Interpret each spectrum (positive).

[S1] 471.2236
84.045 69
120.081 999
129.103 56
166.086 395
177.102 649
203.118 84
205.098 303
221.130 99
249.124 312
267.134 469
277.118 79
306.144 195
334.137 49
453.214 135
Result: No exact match. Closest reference: PheGlyGlyPhe, NC(Cc1ccccc1)C(=O)NCC(=O)NCC(=O)NC(Cc1ccccc1)C(=O)O ([M+H]+ 427.1976), shifted by +44.0262 (+C2H4O). Ion C24H31N4O6+, neutral C24H30N4O6. The formula is firmer than the structure. Retention 2.8 min.

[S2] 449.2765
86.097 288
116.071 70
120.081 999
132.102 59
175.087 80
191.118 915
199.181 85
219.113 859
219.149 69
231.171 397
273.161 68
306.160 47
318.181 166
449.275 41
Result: Ion C23H37N4O5+, likely [M+H]+ of C23H36N4O5; structure open. Likely class: Polypeptides. (p = 0.96). Retention 2.9 min.

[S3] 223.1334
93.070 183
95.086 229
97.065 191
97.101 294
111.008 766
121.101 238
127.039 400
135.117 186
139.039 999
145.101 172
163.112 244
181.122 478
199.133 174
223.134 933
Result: The ion is C13H19O3+. (p = 0.92). Retention 3.1 min.

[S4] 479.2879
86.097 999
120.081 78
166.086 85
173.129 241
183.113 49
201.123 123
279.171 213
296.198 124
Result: Ion C24H39N4O6+, likely [M+H]+ of C24H38N4O6; structure open. Likely class: Polypeptides. (p = 0.96). Retention 3.1 min.
Chance of each structure for C24H38N4O6 [M+H]+: 0.14 CCC(C)C(NC(=O)C(NC(=O)C(N)C(C)O)C(C)C)C(=O)NC(Cc1ccccc1)C(=O)O (in silico) | 0.05 CC(C)CC(NC(=O)C(NC(=O)C(N)C(C)O)C(C)C)C(=O)NC(Cc1ccccc1)C(=O)O (in silico) | 0.81 none of these

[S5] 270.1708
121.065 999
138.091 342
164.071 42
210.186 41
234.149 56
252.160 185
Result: Ion C14H24NO4+, likely [M+H]+ of C14H23NO4; structure open. (p = 0.80). Retention 3.1 min.

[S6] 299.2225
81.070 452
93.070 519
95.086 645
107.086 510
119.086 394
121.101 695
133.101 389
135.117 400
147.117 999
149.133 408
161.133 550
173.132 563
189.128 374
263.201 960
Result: Tentative composition C17H31O4+. (p = 0.78). Retention 3.1 min.

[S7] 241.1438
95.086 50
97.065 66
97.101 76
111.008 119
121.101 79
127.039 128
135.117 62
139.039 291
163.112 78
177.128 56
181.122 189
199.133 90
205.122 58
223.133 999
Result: Ion C13H21O4+, likely [M+H]+ of C13H20O4; structure open. (p = 0.97). Retention 3.1 min.
Chance of each structure for C13H20O4 [M+H]+: 0.08 O=c1cc(O)cc(CCCCCCCCO)o1 (in silico) | 0.03 CC(O)CCCCCCc1cc(O)cc(=O)o1 (in silico) | 0.89 none of these

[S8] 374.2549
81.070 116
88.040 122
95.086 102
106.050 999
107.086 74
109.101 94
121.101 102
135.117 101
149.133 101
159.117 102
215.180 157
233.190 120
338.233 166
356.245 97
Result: Ion C19H36NO6+, likely [M+H]+ of C19H35NO6; structure open. (p = 0.99). Retention 3.2 min.

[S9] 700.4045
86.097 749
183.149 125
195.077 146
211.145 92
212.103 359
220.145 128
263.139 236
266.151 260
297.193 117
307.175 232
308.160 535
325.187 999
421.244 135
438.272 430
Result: Ion C35H54N7O8+, likely [M+H]+ of C35H53N7O8; structure open. (p = 0.96). Retention 3.2 min.

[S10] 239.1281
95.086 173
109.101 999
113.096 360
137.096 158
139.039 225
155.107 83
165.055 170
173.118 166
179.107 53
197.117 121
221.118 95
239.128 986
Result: Ion C13H19O4+, likely [M+H]+ of C13H18O4; structure open. (p = 0.77). Retention 3.2 min.

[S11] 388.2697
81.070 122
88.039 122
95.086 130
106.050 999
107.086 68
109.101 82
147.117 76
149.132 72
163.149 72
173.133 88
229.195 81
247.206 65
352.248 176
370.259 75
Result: Ion C20H38NO6+, likely [M+H]+ of C20H37NO6; structure open. (p = 0.94). Retention 3.4 min.

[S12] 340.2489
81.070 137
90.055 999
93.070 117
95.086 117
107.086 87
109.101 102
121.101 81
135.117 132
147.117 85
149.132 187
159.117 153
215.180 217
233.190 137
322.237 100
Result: Level 3: related to FA 16:2 amide of alanine, with +O (+15.9949 Da). Likely C19H33NO4, observed as [M+H]+. The scaffold is a hypothesis. Retention 3.5 min.

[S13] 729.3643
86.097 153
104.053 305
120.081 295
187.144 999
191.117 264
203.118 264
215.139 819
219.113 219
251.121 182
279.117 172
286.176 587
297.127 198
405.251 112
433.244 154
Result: Ion C36H53N6O8S+, likely [M+H]+ of C36H52N6O8S; structure open. Likely class: Carboxylic acids and derivatives. (p = 0.99). Retention 3.5 min.

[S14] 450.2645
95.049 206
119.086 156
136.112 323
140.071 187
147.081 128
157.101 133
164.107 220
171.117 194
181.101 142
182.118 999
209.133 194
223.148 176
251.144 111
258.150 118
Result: The ion is C28H36NO4+. (p = 0.97). Retention 3.6 min.

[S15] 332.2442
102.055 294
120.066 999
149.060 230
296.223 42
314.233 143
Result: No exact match. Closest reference: Thr-C13:0, CCCCCCCCCCCCC(=O)NC(C(=O)O)C(C)O ([M+H]+ 316.2482), shifted by +15.9949 (+O). Likely C17H33NO5, observed as [M+H]+. Reads as an extra oxygen (hydroxylated or oxidized form). The scaffold is a hypothesis. Retention 3.6 min.

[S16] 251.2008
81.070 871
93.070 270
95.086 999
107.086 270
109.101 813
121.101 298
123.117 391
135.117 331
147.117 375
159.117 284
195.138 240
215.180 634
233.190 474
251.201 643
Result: The ion is C16H27O2+. (p = 1.00). Retention 3.7 min.

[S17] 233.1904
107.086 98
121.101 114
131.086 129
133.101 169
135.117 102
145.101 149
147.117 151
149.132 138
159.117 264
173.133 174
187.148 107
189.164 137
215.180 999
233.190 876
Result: The ion is C16H25O+. (p = 1.00). Retention 3.7 min.

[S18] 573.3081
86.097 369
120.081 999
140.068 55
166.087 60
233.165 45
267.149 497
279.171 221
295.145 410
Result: The ion is C33H41N4O5+. Likely class: Polypeptides. (p = 1.00). Retention 3.8 min.

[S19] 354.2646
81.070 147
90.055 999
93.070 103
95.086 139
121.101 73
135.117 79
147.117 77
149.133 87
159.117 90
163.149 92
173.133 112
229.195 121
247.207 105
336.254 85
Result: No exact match. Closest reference: FA 17:2 amide of alanine ([M+H]+ 338.2690), shifted by +15.9949 (+O). Ion C20H36NO4+, neutral C20H35NO4. Treat the relationship as a lead only. Retention 3.8 min.

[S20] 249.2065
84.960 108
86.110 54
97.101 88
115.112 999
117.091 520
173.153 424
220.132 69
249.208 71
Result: The ion is C13H29O4+. Likely class: Organooxygen compounds. (p = 1.00). Retention 3.9 min.

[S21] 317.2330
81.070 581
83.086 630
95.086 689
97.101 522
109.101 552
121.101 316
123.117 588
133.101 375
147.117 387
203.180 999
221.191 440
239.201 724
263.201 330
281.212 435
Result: Ion C17H33O5+, likely [M+H]+ of C17H32O5; structure open. (p = 0.96). Retention 4.0 min.

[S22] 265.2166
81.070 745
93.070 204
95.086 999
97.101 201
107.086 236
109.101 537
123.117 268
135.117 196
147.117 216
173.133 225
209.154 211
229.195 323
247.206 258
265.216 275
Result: The ion is C17H29O2+. Likely class: Fatty Acyls. (p = 1.00). Retention 4.0 min.

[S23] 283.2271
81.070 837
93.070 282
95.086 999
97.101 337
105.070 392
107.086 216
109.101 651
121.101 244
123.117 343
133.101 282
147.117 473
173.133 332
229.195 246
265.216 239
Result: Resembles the [M+H-H2O]+ spectrum of FA 18:2;O3 (m/z 311.2217); the precursor differs by -CO. That gives C17H31O3+. The formula is firmer than the structure. Retention 4.0 min.

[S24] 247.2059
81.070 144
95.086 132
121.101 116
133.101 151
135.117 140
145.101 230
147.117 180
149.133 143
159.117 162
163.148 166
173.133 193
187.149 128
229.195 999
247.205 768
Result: The ion is C17H27O+. (p = 1.00). Retention 4.1 min.

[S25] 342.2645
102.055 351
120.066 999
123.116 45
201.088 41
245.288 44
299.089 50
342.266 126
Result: The ion is C19H36NO4+. Likely class: Carboxylic acids and derivatives. (p = 1.00). Retention 4.2 min.

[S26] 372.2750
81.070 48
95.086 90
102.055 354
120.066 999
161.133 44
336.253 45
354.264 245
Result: Level 3: related to FA 13:1 amide of threonine, with +C3H6O (+58.0419 Da). Likely C20H37NO5, observed as [M+H]+. The scaffold is a hypothesis. Retention 4.4 min.

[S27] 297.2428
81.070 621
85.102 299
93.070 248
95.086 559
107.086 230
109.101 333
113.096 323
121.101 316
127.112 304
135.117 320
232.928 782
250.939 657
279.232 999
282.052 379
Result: The ion is C18H33O3+. (p = 1.00). Retention 4.4 min.

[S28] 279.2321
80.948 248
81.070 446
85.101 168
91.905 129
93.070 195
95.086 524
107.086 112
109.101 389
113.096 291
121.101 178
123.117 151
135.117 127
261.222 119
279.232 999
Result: The ion is C18H31O2+. (p = 1.00). Retention 4.4 min.

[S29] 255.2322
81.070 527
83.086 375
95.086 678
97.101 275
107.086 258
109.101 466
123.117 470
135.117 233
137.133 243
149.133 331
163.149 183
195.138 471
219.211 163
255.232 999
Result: The ion is C16H31O2+. (p = 1.00). Retention 4.5 min.

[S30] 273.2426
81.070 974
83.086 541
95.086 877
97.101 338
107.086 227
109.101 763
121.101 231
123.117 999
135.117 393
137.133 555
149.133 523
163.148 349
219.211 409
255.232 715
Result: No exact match. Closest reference: FA 16:1 ([M+H]+ 255.2319), shifted by +18.0106 (+H2O). That gives C16H33O3+. The formula is firmer than the structure. Retention 4.5 min.

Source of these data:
Source: Bacillus subtilis
Acquired on: Q Exactive
Study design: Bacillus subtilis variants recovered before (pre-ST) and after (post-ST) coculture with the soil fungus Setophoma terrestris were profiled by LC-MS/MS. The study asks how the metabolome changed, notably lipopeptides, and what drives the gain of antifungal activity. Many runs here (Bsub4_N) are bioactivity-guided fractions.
Dataset: Bacillus-Fungus interaction IV
